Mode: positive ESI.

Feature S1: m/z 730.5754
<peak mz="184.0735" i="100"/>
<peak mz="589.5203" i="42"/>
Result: The ion is C41H81NO7P+. Likely class: Glycerophospholipids. Estimated probability 0.92.
Assigned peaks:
  589.5203 = C38H69O4+
  184.0735 = C5H15NO4P+

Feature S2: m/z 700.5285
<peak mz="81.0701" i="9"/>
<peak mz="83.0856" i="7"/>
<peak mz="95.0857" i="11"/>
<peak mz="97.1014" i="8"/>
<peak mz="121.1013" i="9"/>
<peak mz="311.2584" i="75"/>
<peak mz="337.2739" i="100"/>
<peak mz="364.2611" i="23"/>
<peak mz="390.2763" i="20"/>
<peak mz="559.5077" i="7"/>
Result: C39H75NO7P+; most likely C39H74NO7P as [M+H]+. No structure assigned. Likely class: Glycerophospholipids. Estimated probability 0.97.
Assigned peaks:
  559.5077 = C37H67O3+
  390.2763 = C20H41NO4P+
  364.2611 = C18H39NO4P+
  337.2739 = C21H37O3+
  311.2584 = C19H35O3+
  121.1013 = C9H13+
  97.1014 = C7H13+
  95.0857 = C7H11+
  83.0856 = C6H11+
  81.0701 = C6H9+

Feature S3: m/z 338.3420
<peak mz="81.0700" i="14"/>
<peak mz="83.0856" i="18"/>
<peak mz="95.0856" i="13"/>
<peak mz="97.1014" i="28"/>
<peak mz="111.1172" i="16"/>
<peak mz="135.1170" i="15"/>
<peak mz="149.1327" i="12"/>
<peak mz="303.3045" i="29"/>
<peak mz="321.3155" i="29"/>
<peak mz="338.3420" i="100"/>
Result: C22H43NO, seen as [M+H]+: FA 22:1 amide. The chain is known only by its carbons and double bonds. Class: fatty acid amide.
Assigned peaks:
  338.3420 = precursor
  321.3155 = C22H41O+
  303.3045 = C22H39+
  149.1327 = C11H17+
  135.1170 = C10H15+
  111.1172 = C8H15+
  97.1014 = C7H13+
  95.0856 = C7H11+
  83.0856 = C6H11+
  81.0700 = C6H9+

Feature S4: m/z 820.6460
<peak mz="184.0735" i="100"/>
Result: Unassigned.

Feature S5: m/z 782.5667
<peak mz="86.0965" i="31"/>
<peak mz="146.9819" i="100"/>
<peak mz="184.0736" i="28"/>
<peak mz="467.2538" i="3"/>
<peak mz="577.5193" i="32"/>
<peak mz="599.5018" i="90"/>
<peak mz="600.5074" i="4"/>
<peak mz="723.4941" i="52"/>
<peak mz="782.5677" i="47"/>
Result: The ion is C42H82NNaO8P+. Likely class: Glycerophospholipids. Estimated probability 0.97.
Assigned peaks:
  782.5677 = precursor
  723.4941 = C39H73NaO8P+
  146.9819 = C2H5NaO4P+
  86.0965 = C5H12N+

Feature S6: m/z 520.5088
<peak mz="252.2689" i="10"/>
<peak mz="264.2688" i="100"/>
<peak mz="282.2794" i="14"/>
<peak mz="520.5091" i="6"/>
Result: [M+H-H2O]+ of Cer 18:1;O2/16:0, C34H67NO3 (rule-based lipid annotation).
Assigned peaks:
  520.5091 = precursor
  282.2794 = C18H36NO+
  264.2688 = C18H34N+
  252.2689 = C17H34N+

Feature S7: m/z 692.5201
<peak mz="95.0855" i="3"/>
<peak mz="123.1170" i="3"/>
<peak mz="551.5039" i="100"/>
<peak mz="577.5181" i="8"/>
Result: Lipid: PE 32:0 (C37H74NO8P, [M+H]+). Only the total of carbons and double bonds is known.
Assigned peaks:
  551.5039 = C35H67O4+

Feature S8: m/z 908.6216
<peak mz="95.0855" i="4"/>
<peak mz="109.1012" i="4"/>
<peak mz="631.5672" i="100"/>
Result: Level 3: PI 38:2 | C47H87O13P | [M+NH4]+. Only the total of carbons and double bonds is known.
Assigned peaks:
  631.5672 = C41H75O4+

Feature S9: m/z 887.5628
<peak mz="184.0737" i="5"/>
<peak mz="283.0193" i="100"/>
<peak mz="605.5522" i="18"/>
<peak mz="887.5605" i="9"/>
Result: C45H85NaO13P+; most likely C45H85O13P as [M+Na]+. No structure assigned. Likely class: Glycerophospholipids. Estimated probability 0.99.
Assigned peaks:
  887.5605 = precursor
  605.5522 = C39H73O4+
  283.0193 = C6H13NaO9P+

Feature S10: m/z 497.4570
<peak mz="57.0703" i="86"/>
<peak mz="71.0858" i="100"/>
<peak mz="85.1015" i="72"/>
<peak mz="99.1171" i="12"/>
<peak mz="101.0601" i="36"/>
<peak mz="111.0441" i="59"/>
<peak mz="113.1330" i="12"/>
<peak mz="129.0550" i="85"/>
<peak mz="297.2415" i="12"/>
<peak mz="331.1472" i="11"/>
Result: The ion is C31H61O4+. Likely class: Fatty Acyls. Estimated probability 0.99.
Assigned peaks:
  297.2415 = C18H33O3+
  129.0550 = C6H9O3+
  113.1330 = C8H17+
  111.0441 = C6H7O2+
  101.0601 = C5H9O2+
  99.1171 = C7H15+
  85.1015 = C6H13+
  71.0858 = C5H11+
  57.0703 = C4H9+

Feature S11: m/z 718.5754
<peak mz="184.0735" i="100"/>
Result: C40H81NO7P+; most likely C40H80NO7P as [M+H]+. No structure assigned. Likely class: Glycerophospholipids. Estimated probability 0.97.
Assigned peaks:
  184.0735 = C5H15NO4P+

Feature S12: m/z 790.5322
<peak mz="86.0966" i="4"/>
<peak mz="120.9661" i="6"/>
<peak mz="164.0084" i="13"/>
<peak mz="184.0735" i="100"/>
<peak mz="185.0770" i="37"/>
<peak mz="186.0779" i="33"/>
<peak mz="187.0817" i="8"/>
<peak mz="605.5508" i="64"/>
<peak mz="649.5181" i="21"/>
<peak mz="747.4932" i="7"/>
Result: No confident match or formula.

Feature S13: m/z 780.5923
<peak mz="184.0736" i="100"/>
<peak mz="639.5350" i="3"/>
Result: The ion is C45H83NO7P+. Likely class: Glycerophospholipids. Estimated probability 0.92.
Assigned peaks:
  184.0736 = C5H15NO4P+

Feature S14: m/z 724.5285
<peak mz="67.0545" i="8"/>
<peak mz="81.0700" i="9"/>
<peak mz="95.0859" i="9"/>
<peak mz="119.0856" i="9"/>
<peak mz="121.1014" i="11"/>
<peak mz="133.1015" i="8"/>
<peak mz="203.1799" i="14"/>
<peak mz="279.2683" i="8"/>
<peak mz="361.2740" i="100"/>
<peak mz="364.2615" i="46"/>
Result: The ion is C41H75NO7P+. Likely class: Glycerophospholipids. Estimated probability 1.00.
Assigned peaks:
  364.2615 = C18H39NO4P+
  361.2740 = C23H37O3+
  279.2683 = C19H35O+
  203.1799 = C15H23+
  133.1015 = C10H13+
  121.1014 = C9H13+
  119.0856 = C9H11+
  95.0859 = C7H11+
  81.0700 = C6H9+
  67.0545 = C5H7+

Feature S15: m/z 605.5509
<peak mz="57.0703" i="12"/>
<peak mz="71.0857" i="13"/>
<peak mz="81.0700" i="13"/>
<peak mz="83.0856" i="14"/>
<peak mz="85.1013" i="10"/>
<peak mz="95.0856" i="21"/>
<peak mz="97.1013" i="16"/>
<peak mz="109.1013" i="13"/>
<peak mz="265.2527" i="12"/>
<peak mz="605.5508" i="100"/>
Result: The ion is C39H73O4+. Likely class: Glycerolipids. Estimated probability 1.00.
Assigned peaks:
  605.5508 = precursor
  265.2527 = C18H33O+
  109.1013 = C8H13+
  97.1013 = C7H13+
  95.0856 = C7H11+
  85.1013 = C6H13+
  83.0856 = C6H11+
  81.0700 = C6H9+
  71.0857 = C5H11+
  57.0703 = C4H9+

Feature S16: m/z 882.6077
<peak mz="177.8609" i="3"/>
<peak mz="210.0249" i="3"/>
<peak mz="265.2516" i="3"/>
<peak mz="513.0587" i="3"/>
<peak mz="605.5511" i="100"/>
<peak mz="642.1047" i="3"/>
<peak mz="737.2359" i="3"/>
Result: PI 36:1, C45H85O13P, [M+NH4]+; phosphatidylinositol by its class-specific fragments.
Assigned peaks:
  605.5511 = C39H73O4+

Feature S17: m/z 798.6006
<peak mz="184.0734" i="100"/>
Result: Tentative composition C45H85NO8P+.
Assigned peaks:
  184.0734 = C5H15NO4P+

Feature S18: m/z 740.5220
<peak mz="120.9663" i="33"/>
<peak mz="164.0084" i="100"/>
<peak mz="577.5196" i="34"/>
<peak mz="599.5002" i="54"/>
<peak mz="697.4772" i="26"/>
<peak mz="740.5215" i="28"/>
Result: C39H76NNaO8P+; most likely C39H76NO8P as [M+Na]+. No structure assigned. Likely class: Glycerophospholipids. Estimated probability 0.92.
Assigned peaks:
  740.5215 = precursor
  697.4772 = C37H71NaO8P+
  599.5002 = C37H68NaO4+
  164.0084 = C2H8NNaO4P+

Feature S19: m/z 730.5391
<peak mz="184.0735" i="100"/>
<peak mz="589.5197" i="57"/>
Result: The ion is C40H77NO8P+. Likely class: Glycerophospholipids. Estimated probability 0.99.
Assigned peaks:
  589.5197 = C38H69O4+
  184.0735 = C5H15NO4P+

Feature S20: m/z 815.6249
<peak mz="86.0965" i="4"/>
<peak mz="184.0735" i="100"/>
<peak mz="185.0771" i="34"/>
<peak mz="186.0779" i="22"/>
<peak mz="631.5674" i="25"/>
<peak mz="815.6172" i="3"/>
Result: No confident match or formula.

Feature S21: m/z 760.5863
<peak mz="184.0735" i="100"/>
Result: C42H83NO8P+; most likely C42H82NO8P as [M+H]+. No structure assigned. Likely class: Glycerophospholipids. Estimated probability 0.94.
Assigned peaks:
  184.0735 = C5H15NO4P+

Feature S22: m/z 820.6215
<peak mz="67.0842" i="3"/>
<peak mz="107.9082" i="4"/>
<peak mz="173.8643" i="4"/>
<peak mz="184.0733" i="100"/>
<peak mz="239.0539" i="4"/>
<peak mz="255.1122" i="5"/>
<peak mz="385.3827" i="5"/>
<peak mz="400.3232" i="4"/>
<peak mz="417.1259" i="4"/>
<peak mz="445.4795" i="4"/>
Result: [M+H]+ of PC O-40:6, C48H86NO7P (rule-based lipid annotation). Sum composition; the individual chains are not resolved.
Assigned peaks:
  385.3827 = C28H49+
  184.0733 = C5H15NO4P+

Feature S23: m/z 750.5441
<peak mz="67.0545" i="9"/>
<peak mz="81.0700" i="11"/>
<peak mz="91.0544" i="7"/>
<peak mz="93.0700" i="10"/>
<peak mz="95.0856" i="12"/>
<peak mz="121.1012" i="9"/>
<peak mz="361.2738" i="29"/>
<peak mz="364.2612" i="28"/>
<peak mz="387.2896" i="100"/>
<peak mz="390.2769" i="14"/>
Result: The ion is C43H77NO7P+. Likely class: Glycerophospholipids. Estimated probability 1.00.
Assigned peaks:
  390.2769 = C20H41NO4P+
  387.2896 = C25H39O3+
  364.2612 = C18H39NO4P+
  361.2738 = C23H37O3+
  121.1012 = C9H13+
  95.0856 = C7H11+
  93.0700 = C7H9+
  91.0544 = C7H7+
  81.0700 = C6H9+
  67.0545 = C5H7+

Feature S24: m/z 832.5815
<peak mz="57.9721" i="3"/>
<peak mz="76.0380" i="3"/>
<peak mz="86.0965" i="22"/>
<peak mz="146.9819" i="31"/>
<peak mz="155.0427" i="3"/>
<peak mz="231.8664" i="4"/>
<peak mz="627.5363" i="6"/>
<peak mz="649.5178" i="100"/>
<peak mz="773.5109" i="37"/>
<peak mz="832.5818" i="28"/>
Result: C46H84NNaO8P+; most likely C46H84NO8P as [M+Na]+. No structure assigned. Likely class: Glycerophospholipids. Estimated probability 0.96.
Assigned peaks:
  832.5818 = precursor
  773.5109 = C43H75NaO8P+
  627.5363 = C41H71O4+
  146.9819 = C2H5NaO4P+
  86.0965 = C5H12N+

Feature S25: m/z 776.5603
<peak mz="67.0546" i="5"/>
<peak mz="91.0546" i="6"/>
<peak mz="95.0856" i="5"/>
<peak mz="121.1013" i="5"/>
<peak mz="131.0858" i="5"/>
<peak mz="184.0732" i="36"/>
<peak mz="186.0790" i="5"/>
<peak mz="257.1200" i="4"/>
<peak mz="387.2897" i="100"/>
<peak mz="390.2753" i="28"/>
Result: The ion is C45H79NO7P+. Likely class: Glycerophospholipids. Estimated probability 1.00.
Assigned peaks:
  390.2753 = C24H38O4+•
  387.2897 = C25H39O3+
  184.0732 = C5H15NO4P+
  131.0858 = C10H11+
  121.1013 = C9H13+
  95.0856 = C7H11+
  91.0546 = C7H7+
  67.0546 = C5H7+

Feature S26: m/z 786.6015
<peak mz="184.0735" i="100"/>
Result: The ion is C44H85NO8P+. Likely class: Glycerophospholipids. Estimated probability 1.00.
Assigned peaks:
  184.0735 = C5H15NO4P+

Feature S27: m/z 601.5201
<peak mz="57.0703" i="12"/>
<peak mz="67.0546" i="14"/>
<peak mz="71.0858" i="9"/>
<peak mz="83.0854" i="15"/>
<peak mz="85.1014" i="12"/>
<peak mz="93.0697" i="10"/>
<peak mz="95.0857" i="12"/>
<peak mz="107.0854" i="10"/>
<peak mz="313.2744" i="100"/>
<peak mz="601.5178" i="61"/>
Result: Precursor ion composition C39H69O4+; no structure assigned.
Assigned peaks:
  601.5178 = precursor
  313.2744 = C19H37O3+
  107.0854 = C8H11+
  95.0857 = C7H11+
  93.0697 = C7H9+
  85.1014 = C6H13+
  83.0854 = C6H11+
  71.0858 = C5H11+
  67.0546 = C5H7+
  57.0703 = C4H9+

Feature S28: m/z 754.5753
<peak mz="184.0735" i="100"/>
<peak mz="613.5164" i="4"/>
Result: The ion is C43H81NO7P+. Likely class: Glycerophospholipids. Estimated probability 0.97.
Assigned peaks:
  184.0735 = C5H15NO4P+

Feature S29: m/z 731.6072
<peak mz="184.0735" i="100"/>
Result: The ion is C41H84N2O6P+. Likely class: Sphingolipids. Estimated probability 1.00.
Assigned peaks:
  184.0735 = C5H15NO4P+

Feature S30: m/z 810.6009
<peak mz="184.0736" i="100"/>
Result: Lipid PC 38:4 (C46H84NO8P, [M+H]+); chains and positions are not fixed. Estimated probability 0.98.
Assigned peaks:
  184.0736 = C5H15NO4P+

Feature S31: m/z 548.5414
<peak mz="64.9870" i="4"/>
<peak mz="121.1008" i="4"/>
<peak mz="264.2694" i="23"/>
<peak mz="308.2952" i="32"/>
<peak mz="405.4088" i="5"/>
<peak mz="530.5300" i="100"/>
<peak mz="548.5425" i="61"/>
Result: The ion is C36H70NO2+. Estimated probability 1.00.
Assigned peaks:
  548.5425 = precursor
  530.5300 = C36H68NO+
  405.4088 = C28H53O+
  308.2952 = C20H38NO+
  264.2694 = C18H34N+
  121.1008 = C9H13+

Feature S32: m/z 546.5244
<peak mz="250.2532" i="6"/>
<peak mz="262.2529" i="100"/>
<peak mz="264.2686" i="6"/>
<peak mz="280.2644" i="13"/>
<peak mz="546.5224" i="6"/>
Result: The ion is C36H68NO2+. Likely class: Fatty Acyls. Estimated probability 1.00.
Assigned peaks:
  546.5224 = precursor
  280.2644 = C18H34NO+
  264.2686 = C18H34N+
  262.2529 = C18H32N+
  250.2532 = C17H32N+

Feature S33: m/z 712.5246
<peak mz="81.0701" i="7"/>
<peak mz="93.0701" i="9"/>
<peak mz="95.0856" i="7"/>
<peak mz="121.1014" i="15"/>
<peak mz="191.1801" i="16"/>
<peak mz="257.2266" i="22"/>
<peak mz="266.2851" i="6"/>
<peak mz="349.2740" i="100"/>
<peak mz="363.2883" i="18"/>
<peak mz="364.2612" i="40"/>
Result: The ion is C40H75NO7P+. Likely class: Glycerophospholipids. Estimated probability 0.97.
Assigned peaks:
  364.2612 = C18H39NO4P+
  363.2883 = C23H39O3+
  349.2740 = C22H37O3+
  266.2851 = C18H36N+
  257.2266 = C19H29+
  191.1801 = C14H23+
  121.1014 = C9H13+
  95.0856 = C7H11+
  93.0701 = C7H9+
  81.0701 = C6H9+

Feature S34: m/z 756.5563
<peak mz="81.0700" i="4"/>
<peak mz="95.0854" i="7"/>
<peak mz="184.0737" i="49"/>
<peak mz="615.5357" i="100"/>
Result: The ion is C42H79NO8P+. Likely class: Glycerophospholipids. Estimated probability 1.00.
Assigned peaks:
  615.5357 = C40H71O4+
  184.0737 = C5H15NO4P+
  95.0854 = C7H11+
  81.0700 = C6H9+

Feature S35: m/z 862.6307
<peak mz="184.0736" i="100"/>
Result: [M+H]+ of PC 42:6, C50H88NO8P (rule-based lipid annotation). Only the total of carbons and double bonds is known.
Assigned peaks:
  184.0736 = C5H15NO4P+

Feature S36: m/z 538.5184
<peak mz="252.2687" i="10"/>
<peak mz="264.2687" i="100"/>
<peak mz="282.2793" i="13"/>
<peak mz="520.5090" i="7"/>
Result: Head-group and chain ions give ceramide: Cer 18:1;O2/16:0, C34H67NO3, [M+H]+.
Assigned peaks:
  520.5090 = C34H66NO2+
  282.2793 = C18H36NO+
  264.2687 = C18H34N+
  252.2687 = C17H34N+

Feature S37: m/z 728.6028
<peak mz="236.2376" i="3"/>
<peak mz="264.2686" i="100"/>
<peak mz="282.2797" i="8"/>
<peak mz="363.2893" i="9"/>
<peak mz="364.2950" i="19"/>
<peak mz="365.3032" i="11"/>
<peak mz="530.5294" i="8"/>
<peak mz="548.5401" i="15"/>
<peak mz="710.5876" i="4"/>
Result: HexCer 18:1;O2/18:0, C42H81NO8, [M+H]+; hexosylceramide by its class-specific fragments.
Assigned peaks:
  548.5401 = C36H70NO2+
  530.5294 = C36H68NO+
  363.2893 = C23H39O3+
  282.2797 = C18H36NO+
  264.2686 = C18H34N+

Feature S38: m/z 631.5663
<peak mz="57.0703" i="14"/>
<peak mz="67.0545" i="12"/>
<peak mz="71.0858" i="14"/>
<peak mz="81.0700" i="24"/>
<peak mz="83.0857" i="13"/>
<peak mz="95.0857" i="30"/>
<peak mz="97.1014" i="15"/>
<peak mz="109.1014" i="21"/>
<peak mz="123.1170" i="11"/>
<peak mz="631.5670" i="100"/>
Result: The ion is C41H75O4+. Likely class: Glycerolipids. Estimated probability 0.95.
Assigned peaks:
  631.5670 = precursor
  123.1170 = C9H15+
  109.1014 = C8H13+
  97.1014 = C7H13+
  95.0857 = C7H11+
  83.0857 = C6H11+
  81.0700 = C6H9+
  71.0858 = C5H11+
  67.0545 = C5H7+
  57.0703 = C4H9+

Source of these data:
Source: Homo sapiens
Acquired on: Thermo Q Exactive Orbitrap
Study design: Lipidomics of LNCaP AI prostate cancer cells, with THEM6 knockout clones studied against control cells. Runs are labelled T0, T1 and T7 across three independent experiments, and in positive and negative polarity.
Extract: butanol-methanol (1:1)
Strain: LNCaP AI
Material: LNCaP AI cells
Method: positive polarity, reversed-phase C18
This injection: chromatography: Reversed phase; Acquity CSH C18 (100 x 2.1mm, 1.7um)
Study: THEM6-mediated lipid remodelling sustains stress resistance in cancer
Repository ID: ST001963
